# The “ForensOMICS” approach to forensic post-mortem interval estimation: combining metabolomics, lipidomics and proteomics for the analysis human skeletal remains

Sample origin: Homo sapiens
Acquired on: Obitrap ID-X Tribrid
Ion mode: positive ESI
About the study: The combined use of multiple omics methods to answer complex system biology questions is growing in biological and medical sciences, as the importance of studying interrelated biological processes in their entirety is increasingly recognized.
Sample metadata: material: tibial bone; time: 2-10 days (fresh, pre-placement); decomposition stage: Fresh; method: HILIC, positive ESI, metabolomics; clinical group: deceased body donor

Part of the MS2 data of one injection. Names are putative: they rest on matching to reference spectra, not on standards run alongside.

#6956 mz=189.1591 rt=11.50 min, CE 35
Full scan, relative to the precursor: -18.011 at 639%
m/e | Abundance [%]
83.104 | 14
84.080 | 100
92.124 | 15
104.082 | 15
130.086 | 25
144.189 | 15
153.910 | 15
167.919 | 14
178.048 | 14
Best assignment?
Composition C9H21N2O2+; not identified further. Class: Carboxylic acids and derivatives.

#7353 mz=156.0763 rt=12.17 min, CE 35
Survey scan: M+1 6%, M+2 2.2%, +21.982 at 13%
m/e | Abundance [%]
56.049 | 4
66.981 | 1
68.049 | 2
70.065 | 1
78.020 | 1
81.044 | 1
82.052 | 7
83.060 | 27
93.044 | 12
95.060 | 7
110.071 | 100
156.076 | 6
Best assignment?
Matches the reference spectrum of histidine. Formula C6H9N3O2, ion [M+H]+, structure NC(Cc1cnc[nH]1)C(=O)O.

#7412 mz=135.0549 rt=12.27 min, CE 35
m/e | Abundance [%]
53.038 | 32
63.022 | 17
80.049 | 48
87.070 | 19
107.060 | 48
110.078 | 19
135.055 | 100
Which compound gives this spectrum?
Composition C7H7N2O+; not identified further.

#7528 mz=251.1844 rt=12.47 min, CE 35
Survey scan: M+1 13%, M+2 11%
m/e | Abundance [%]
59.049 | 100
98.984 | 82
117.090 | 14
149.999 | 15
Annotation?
C12H27O5+; most likely C12H26O5 as [M+H]+. No structure assigned.
Ranked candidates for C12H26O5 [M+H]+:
Tetrapropylene glycol, CC(O)COC(C)COC(C)COC(C)CO (0.46)
3-[3-[3-(3-hydroxypropoxy)propoxy]propoxy]propan-1-ol, OCCCOCCCOCCCOCCCO (0.10)
CC(O)COCC(C)OC(C)COCC(C)O (0.06)
CC(O)COC(C)COCC(C)OCC(C)O (0.06)
1-[2-[2-(2-hydroxypropoxy)propoxy]propoxy]propan-2-ol, CC(O)COCC(C)OCC(C)OCC(C)O (0.06)
other (0.26)

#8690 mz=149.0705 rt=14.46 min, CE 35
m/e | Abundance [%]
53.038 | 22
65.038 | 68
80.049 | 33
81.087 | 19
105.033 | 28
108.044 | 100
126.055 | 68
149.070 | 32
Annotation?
Composition C8H9N2O+; not identified further.

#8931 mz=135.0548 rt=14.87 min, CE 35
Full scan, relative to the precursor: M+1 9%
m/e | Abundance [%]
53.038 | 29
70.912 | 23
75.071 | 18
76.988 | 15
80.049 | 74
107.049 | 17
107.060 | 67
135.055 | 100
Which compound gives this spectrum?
Composition C7H7N2O+; not identified further.
